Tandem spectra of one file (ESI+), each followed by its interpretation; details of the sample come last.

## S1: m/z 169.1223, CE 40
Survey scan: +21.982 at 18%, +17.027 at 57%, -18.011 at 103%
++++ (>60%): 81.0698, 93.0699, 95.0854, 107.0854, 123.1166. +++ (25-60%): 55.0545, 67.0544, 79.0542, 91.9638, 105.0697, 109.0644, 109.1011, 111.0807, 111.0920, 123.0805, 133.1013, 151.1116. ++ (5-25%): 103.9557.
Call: The ion is C10H17O2+. Class: Lactones. RT = 1421 s.
Annotated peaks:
  151.1116 = C10H15O+ (H2O lost)
  133.1013 = C10H13+ (2 H2O lost)
  123.1166 = C9H15+ (CH2O2 lost)
  123.0805 = C8H11O+ (C2H6O lost)
  111.0807 = C7H11O+ (C3H6O lost)
  109.1011 = C8H13+ (C2H4O2 lost)
  109.0644 = C7H9O+ (C3H8O lost)
  107.0854 = C8H11+ (C2H6O2 lost)
  105.0697 = C8H9+ (C2H8O2 lost)
  95.0854 = C7H11+ (C3H6O2 lost)
  93.0699 = C7H9+ (C3H8O2 lost)
  81.0698 = C6H9+ (C4H8O2 lost)
  79.0542 = C6H7+ (C4H10O2 lost)
  67.0544 = C5H7+ (C5H10O2 lost)
  55.0545 = C4H7+ (C6H10O2 lost)

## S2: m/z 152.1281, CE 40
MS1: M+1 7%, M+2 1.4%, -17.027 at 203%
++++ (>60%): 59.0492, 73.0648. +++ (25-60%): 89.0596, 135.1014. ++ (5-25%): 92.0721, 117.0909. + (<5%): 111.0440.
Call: Likely formula C6H14O3 ([M+NH4]+, ion C6H18NO3+). RT = 1422 s.
Annotated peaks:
  135.1014 = C6H15O3+ (NH3 lost)
  117.0909 = C6H13O2+ (H2O + NH3 lost)
  89.0596 = C4H9O2+ (C2H9NO lost)
  73.0648 = C4H9O+ (C2H9NO2 lost)
  59.0492 = C3H7O+ (C3H11NO2 lost)

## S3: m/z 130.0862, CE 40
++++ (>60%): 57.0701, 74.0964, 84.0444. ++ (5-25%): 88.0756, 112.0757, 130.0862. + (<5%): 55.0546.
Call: Likely formula C6H11NO2 ([M+H]+, ion C6H12NO2+). RT = 1422 s.
Candidates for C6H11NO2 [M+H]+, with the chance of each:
  Pipecolic acid, O=C(O)C1CCCCN1, p=0.37
  N-(2-methylpropyl)-2-oxoacetamide, CC(C)CNC(=O)C=O, p=0.04
  something else, p=0.59
Annotated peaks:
  130.0862 = precursor
  112.0757 = C6H10NO+ (H2O lost)
  88.0756 = C4H10NO+ (C2H2O lost)
  84.0444 = C4H6NO+ (C2H6O lost)
  74.0964 = C4H12N+ (C2O2 lost)
  57.0701 = C4H9+ (C2H3NO2 lost)

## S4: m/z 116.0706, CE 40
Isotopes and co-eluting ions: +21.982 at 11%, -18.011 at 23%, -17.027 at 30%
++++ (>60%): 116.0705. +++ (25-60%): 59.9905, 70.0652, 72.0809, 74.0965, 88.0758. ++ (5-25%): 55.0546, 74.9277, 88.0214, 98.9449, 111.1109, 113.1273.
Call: The ion is C5H10NO2+. RT = 1422 s.
Annotated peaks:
  116.0705 = precursor
  88.0758 = C4H10NO+ (CO lost)
  72.0809 = C4H10N+ (CO2 lost)
  70.0652 = C4H8N+ (CH2O2 lost)
  55.0546 = C4H7+ (CH3NO2 lost)

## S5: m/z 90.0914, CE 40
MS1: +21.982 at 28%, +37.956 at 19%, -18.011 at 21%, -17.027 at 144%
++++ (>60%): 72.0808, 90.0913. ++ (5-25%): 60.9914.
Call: Likely formula C4H11NO ([M+H]+, ion C4H12NO+). RT = 1422 s.
Candidates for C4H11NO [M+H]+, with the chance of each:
  Dimethylethanolamine, CN(C)CCO, p=0.21
  2-(ethylamino)ethanol, CCNCCO, p=0.04
  something else, p=0.75
Annotated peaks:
  90.0913 = precursor
  72.0808 = C4H10N+ (H2O lost)

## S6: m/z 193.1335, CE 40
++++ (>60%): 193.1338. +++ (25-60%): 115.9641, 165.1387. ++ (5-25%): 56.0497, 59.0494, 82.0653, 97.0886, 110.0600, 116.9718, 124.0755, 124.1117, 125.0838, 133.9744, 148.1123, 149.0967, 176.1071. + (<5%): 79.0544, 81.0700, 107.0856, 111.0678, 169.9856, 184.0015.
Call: The ion is C11H17N2O+. RT = 1423 s.
Annotated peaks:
  193.1338 = precursor
  176.1071 = C11H14NO+ (NH3 lost)
  165.1387 = C10H17N2+ (CO lost)
  149.0967 = C10H13O+ (CH4N2 lost)
  148.1123 = C10H14N+ (CH3NO lost)
  124.1117 = C8H14N+ (C3H3NO lost)
  124.0755 = C7H10NO+ (C4H7N lost)
  110.0600 = C6H8NO+ (C5H9N lost)
  107.0856 = C8H11+ (C3H6N2O lost)
  82.0653 = C5H8N+ (C6H9NO lost)
  81.0700 = C6H9+ (C5H8N2O lost)
  79.0544 = C6H7+ (C5H10N2O lost)
  59.0494 = C3H7O+ (C8H10N2 lost)
  56.0497 = C3H6N+ (C8H11NO lost)

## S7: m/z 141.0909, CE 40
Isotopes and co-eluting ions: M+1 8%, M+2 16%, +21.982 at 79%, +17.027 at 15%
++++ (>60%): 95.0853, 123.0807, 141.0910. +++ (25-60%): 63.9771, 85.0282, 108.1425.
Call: The ion is C8H13O2+. RT = 1423 s.
Annotated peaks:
  141.0910 = precursor
  123.0807 = C8H11O+ (H2O lost)
  95.0853 = C7H11+ (CH2O2 lost)
  85.0282 = C4H5O2+ (C4H8 lost)

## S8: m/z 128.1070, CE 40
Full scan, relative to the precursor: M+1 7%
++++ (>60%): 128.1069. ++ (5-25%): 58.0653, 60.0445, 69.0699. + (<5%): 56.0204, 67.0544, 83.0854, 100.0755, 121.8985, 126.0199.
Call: The ion is C7H14NO+. RT = 1424 s.
Annotated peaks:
  128.1069 = precursor
  100.0755 = C5H10NO+ (C2H4 lost)
  69.0699 = C5H9+ (C2H5NO lost)
  60.0445 = C2H6NO+ (C5H8 lost)
  58.0653 = C3H8N+ (C4H6O lost)

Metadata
Instrument: Thermo Q Exactive HF-X Orbitrap
Study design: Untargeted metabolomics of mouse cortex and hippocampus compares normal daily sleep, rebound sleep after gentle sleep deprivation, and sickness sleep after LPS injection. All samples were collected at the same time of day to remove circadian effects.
Method: data-dependent MS/MS, positive mode
Run type: pooled QC
Sample: material: Brain; chromatography: HILIC; SeQuant ZIC- pHILIC (150 x 2.1mm,5um)
Dataset: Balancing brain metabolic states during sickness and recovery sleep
